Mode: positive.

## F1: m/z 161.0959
91.0543 4 C7H7+
105.0699 18 C8H9+
117.0689 1 C9H9+
118.0779 1
119.0855 2 C9H11+
121.0648 3 C8H9O+
131.0857 1 C10H11+
133.0646 1 C9H9O+
133.1010 20 C10H13+
143.0860 1 C11H11+
146.0726 6 C10H10O+•
161.0960 100 C11H13O+ (precursor)
Annotation: The ion is C11H13O+. Eluted at 5.2 min.

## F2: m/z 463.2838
80.9480 5
104.0041 4
109.1016 4 C8H13+
135.0805 8 C9H11O+
149.1648 3
163.0752 13 C10H11O2+
211.0754 8 C14H11O2+
214.0620 5
225.1272 4 C16H17O+
229.0858 83 C14H13O3+
230.0934 6
243.1382 6 C16H19O2+
253.1228 29 C17H17O2+
257.1169 19 C16H17O3+
271.1323 39 C17H19O3+
272.1396 18 C17H20O3+•
285.1848 6 C19H25O2+
299.1637 32 C19H23O3+
313.1794 100 C20H25O3+
314.1864 67 C20H26O3+•
337.1425 5 C21H21O4+
Annotation: Ion C30H39O4+, likely [M+H]+ of C30H38O4; structure open. Eluted at 6.4 min.

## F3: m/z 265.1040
95.0857 1 C7H11+
97.0647 2 C6H9O+
109.0646 2 C7H9O+
115.0751 1 C6H11O2+
133.0644 17 C9H9O+
137.0960 2 C9H13O+
152.0704 1
201.0818 1
219.0906 8
237.1015 5
247.1689 2
265.1047 100 C12H18NaO5+ (precursor)
Annotation: The ion is C12H18NaO5+. Another ion of the same compound would help confirm this. Eluted at 3.9 min.

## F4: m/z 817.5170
86.0964 50 C5H12N+
120.0806 21 C8H10N+
157.1334 37 C8H17N2O+
185.1282 100 C9H17N2O2+
185.1642 15 C10H21N2O+
191.1181 9 C11H15N2O+
199.1806 14 C11H23N2O+
213.1593 24 C11H21N2O2+
227.1750 14 C12H23N2O2+
237.1236 11 C12H17N2O3+
239.1748 24 C13H23N2O2+
256.1648 16 C12H22N3O3+
284.1962 89 C14H26N3O3+
298.2119 25 C15H28N3O3+
355.2322 11
369.2457 9 C13H33N6O6+
369.2870 13 C19H37N4O3+
397.2805 49
468.3169 26
510.3615 16
581.4003 16
615.3860 13
Annotation: Ion C41H69N8O9+, likely [M+H]+ of C41H68N8O9; structure open. Class: Polypeptides. Eluted at 3.2 min.

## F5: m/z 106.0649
79.0544 13 C6H7+
83.8763 6
95.0488 7
106.0652 100 C7H8N+ (precursor)
Annotation: The ion is C7H8N+. Eluted at 4.3 min.

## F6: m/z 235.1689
133.0647 100 C9H9O+
179.1065 13 C11H15O2+
235.1691 55 C15H23O2+ (precursor)
Annotation: The ion is C15H23O2+. Eluted at 5.2 min.

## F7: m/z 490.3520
121.1015 5 C9H13+
153.0911 5 C9H13O2+
175.1117 6 C12H15O+
225.1479 46 C13H21O3+
231.1745 4 C16H23O+
237.1849 7 C15H25O2+
249.1847 34 C16H25O2+
303.2321 16 C20H31O2+
305.2100 4 C19H29O3+
315.1955 6 C20H27O3+
321.1139 6
321.1480 4
322.1526 7
371.2582 62 C24H35O3+
377.1777 15
378.1799 15
389.2687 66 C24H37O4+
406.2446 13
430.2014 15
455.3150 26 C29H43O4+
473.3261 100 C29H45O5+
490.3576 14 C29H48NO5+ (precursor)
Annotation: Lipid: DG 10:2_16:4 (C29H44O5, [M+NH4]+). Eluted at 6.3 min.

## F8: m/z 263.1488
113.0596 100 C6H9O2+
245.1281 6
245.1651 3
Annotation: Ion C12H23O6+, likely [M+H]+ of C12H22O6; structure open. Eluted at 2.5 min.
Structure candidates for C12H22O6 [M+H]+, most likely first: CC=CC(=O)OCCOCCOCCOCCO (0.22); O=C(OCCOCCOCCOCCO)C1CC1 (in silico) (0.13); C=C(C)C(=O)OCCOCCOCCOCCO (0.08); not listed (0.57)

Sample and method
Organism or sample type: Homo sapiens
MS platform: Q Exactive
Preparation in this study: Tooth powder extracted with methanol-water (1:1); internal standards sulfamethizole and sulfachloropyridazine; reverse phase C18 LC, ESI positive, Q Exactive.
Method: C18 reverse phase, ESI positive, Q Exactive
Extract: methanol-water (1:1)
Material: tooth powder
Clinical group: no disease reported
Dataset: phase2 1000 teeth
